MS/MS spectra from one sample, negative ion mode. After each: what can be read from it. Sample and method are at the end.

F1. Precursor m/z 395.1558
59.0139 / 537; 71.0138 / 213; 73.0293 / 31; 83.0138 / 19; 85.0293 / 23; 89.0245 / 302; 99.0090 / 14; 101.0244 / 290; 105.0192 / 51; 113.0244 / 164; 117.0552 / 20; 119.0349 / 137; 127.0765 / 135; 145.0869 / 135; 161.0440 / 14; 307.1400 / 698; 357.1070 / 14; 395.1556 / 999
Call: Composition C16H27O11-; not identified further. CE 27.5.
Fragment ions: 395.1556 = C16H27O11- precursor; 307.1400 = C13H23O8- (C3H4O3 lost); 145.0869 = C7H13O3-; 127.0765 = C7H11O2-; 119.0349 = C4H7O4-; 113.0244 = C5H5O3-; 105.0192 = C3H5O4-; 101.0244 = C4H5O3-; 89.0245 = C3H5O3-; 73.0293 = C3H5O2-; 71.0138 = C3H3O2-; 59.0139 = C2H3O2-

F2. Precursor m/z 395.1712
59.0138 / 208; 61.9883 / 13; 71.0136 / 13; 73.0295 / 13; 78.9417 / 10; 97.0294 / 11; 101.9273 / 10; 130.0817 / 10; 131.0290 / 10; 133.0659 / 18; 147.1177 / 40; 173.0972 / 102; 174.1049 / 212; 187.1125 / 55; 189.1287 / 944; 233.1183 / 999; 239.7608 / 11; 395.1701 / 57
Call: C20H27O8-; most likely C20H28O8 as [M-H]-. No structure assigned. CE 27.5.
Fragment ions: 395.1701 = C20H27O8- precursor; 233.1183 = C14H17O3-; 189.1287 = C13H17O-; 187.1125 = C13H15O-; 174.1049 = C12H14O-•; 173.0972 = C12H13O-; 147.1177 = C11H15-; 59.0138 = C2H3O2-

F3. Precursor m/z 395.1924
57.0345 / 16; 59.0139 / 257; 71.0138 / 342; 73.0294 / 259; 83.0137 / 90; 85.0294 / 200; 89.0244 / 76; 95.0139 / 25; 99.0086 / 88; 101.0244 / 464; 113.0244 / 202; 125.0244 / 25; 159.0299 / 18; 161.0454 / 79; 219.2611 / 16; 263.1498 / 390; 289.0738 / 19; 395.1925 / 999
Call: Composition C17H31O10-; not identified further. CE 27.5.
Fragment ions: 395.1925 = C17H31O10- precursor; 263.1498 = C12H23O6-; 161.0454 = C6H9O5-; 125.0244 = C6H5O3-; 113.0244 = C5H5O3-; 101.0244 = C4H5O3-; 99.0086 = C4H3O3-; 95.0139 = C5H3O2-; 89.0244 = C3H5O3-; 85.0294 = C4H5O2-; 83.0137 = C4H3O2-; 73.0294 = C3H5O2-; 71.0138 = C3H3O2-; 59.0139 = C2H3O2-

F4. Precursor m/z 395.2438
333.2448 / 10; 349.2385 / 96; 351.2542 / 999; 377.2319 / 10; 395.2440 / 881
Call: Composition C22H35O6-; not identified further. CE 27.5.
Fragment ions: 395.2440 = C22H35O6- precursor; 351.2542 = C21H35O4- (CO2 lost); 349.2385 = C21H33O4- (CH2O2 lost)

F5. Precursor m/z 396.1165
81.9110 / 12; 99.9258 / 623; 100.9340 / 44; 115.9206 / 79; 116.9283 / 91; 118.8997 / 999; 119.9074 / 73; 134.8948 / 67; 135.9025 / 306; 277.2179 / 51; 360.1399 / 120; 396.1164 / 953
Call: Unassigned. CE 27.5.

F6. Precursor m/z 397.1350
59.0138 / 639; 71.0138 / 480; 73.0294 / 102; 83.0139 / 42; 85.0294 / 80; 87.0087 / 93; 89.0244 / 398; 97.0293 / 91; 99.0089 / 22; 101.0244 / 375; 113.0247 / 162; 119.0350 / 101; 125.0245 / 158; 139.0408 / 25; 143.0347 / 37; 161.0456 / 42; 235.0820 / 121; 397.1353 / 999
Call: Composition C15H25O12-; not identified further. CE 27.5.
Fragment ions: 397.1353 = C15H25O12- precursor; 235.0820 = C9H15O7-; 161.0456 = C6H9O5-; 143.0347 = C6H7O4-; 125.0245 = C6H5O3-; 119.0350 = C4H7O4-; 113.0247 = C5H5O3-; 101.0244 = C4H5O3-; 97.0293 = C5H5O2-; 89.0244 = C3H5O3-; 87.0087 = C3H3O3-; 85.0294 = C4H5O2-; 83.0139 = C4H3O2-; 73.0294 = C3H5O2-; 71.0138 = C3H3O2-; 59.0138 = C2H3O2-

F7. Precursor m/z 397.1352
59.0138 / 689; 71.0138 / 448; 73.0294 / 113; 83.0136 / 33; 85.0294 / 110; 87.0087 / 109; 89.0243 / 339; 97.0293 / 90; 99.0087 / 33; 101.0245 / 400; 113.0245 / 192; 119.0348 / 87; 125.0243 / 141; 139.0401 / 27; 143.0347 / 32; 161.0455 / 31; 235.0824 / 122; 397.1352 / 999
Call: Composition C15H25O12-; not identified further. CE 27.5.
Fragment ions: 397.1352 = C15H25O12- precursor; 235.0824 = C9H15O7-; 161.0455 = C6H9O5-; 143.0347 = C6H7O4-; 125.0243 = C6H5O3-; 119.0348 = C4H7O4-; 113.0245 = C5H5O3-; 101.0245 = C4H5O3-; 99.0087 = C4H3O3-; 97.0293 = C5H5O2-; 89.0243 = C3H5O3-; 87.0087 = C3H3O3-; 85.0294 = C4H5O2-; 83.0136 = C4H3O2-; 73.0294 = C3H5O2-; 71.0138 = C3H3O2-; 59.0138 = C2H3O2-

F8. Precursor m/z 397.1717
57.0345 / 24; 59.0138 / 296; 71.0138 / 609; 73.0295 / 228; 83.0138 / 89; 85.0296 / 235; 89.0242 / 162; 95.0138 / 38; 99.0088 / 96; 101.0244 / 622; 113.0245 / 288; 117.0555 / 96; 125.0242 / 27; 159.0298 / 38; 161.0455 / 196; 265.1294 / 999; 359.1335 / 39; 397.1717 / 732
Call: Composition C16H29O11-; not identified further. CE 27.5.
Fragment ions: 397.1717 = C16H29O11- precursor; 265.1294 = C11H21O7-; 161.0455 = C6H9O5-; 117.0555 = C5H9O3-; 113.0245 = C5H5O3-; 101.0244 = C4H5O3-; 99.0088 = C4H3O3-; 89.0242 = C3H5O3-; 85.0296 = C4H5O2-; 83.0138 = C4H3O2-; 73.0295 = C3H5O2-; 71.0138 = C3H3O2-; 59.0138 = C2H3O2-

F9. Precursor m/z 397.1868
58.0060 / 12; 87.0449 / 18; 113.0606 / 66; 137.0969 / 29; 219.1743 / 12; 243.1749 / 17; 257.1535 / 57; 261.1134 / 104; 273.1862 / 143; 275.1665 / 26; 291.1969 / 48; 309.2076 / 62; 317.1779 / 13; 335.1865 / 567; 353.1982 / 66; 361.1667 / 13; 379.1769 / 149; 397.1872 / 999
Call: C20H29O8-; most likely C20H30O8 as [M-H]-. No structure assigned. CE 27.5.
Fragment ions: 397.1872 = C20H29O8- precursor; 379.1769 = C20H27O7- (H2O lost); 353.1982 = C19H29O6- (CO2 lost); 335.1865 = C19H27O5- (CH2O3 lost); 309.2076 = C18H29O4- (C2O4 lost); 291.1969 = C18H27O3-; 273.1862 = C18H25O2-; 261.1134 = C15H17O4-; 137.0969 = C9H13O-; 113.0606 = C6H9O2-

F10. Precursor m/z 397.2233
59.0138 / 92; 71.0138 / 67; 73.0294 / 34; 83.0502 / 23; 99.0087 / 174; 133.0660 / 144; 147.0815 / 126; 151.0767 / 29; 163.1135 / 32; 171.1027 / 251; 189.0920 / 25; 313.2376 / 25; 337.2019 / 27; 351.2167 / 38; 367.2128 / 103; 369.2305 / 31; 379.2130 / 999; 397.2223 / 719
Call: C21H33O7-; most likely C21H34O7 as [M-H]-. No structure assigned. CE 27.5.
Fragment ions: 397.2223 = C21H33O7- precursor; 379.2130 = C21H31O6- (H2O lost); 367.2128 = C20H31O6- (CH2O lost); 171.1027 = C9H15O3-; 147.0815 = C10H11O-; 133.0660 = C9H9O-; 99.0087 = C4H3O3-; 71.0138 = C3H3O2-; 59.0138 = C2H3O2-

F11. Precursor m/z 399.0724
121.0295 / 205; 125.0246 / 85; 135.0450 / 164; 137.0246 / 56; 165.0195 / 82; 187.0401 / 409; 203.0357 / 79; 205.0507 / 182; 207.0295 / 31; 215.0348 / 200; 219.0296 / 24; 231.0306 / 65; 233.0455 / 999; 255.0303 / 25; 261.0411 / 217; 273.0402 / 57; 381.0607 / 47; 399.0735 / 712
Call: C20H15O9-; most likely C20H16O9 as [M-H]-. No structure assigned. CE 27.5.
Candidates for C20H16O9 [M-H]-, with the chance of each: Theaflagallin, O=c1cc(C2Oc3cc(O)cc(O)c3CC2O)cc2cc(O)c(O)c(O)c2c1O, p=0.35; O=c1ccc2c(C3Oc4cc(O)cc(O)c4CC3O)cc(O)c(O)c2c(O)c1O, p=0.12; O=C(Cc1cc(O)c(O)c(O)c1)c1ccc(O)c(-c2cc(O)c(O)c(O)c2)c1O, p=0.04; none of these, p=0.49
Fragment ions: 399.0735 = C20H15O9- precursor; 273.0402 = C14H9O6-; 261.0411 = C13H9O6-; 233.0455 = C12H9O5-; 231.0306 = C12H7O5-; 215.0348 = C12H7O4-; 205.0507 = C11H9O4-; 203.0357 = C11H7O4-; 187.0401 = C11H7O3-; 165.0195 = C8H5O4-; 137.0246 = C7H5O3-; 135.0450 = C8H7O2-; 125.0246 = C6H5O3-; 121.0295 = C7H5O2-

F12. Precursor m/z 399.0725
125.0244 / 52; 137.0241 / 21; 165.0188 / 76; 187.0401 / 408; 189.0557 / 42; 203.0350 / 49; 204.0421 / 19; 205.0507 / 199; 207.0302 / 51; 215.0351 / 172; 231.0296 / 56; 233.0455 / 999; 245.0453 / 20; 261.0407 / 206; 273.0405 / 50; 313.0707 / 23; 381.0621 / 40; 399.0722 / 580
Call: C20H15O9-; most likely C20H16O9 as [M-H]-. No structure assigned. CE 27.5.
Candidates for C20H16O9 [M-H]-, with the chance of each: Theaflagallin, O=c1cc(C2Oc3cc(O)cc(O)c3CC2O)cc2cc(O)c(O)c(O)c2c1O, p=0.35; O=c1ccc2c(C3Oc4cc(O)cc(O)c4CC3O)cc(O)c(O)c2c(O)c1O, p=0.12; O=C(Cc1cc(O)c(O)c(O)c1)c1ccc(O)c(-c2cc(O)c(O)c(O)c2)c1O, p=0.04; none of these, p=0.49
Fragment ions: 399.0722 = C20H15O9- precursor; 381.0621 = C20H13O8- (H2O lost); 273.0405 = C14H9O6-; 261.0407 = C13H9O6-; 233.0455 = C12H9O5-; 231.0296 = C12H7O5-; 215.0351 = C12H7O4-; 207.0302 = C10H7O5-; 205.0507 = C11H9O4-; 203.0350 = C11H7O4-; 189.0557 = C11H9O3-; 187.0401 = C11H7O3-; 165.0188 = C8H5O4-; 125.0244 = C6H5O3-

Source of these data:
Study organism: Taxus wallichiana var. chinensis
MS platform: Q Exactive
Dataset: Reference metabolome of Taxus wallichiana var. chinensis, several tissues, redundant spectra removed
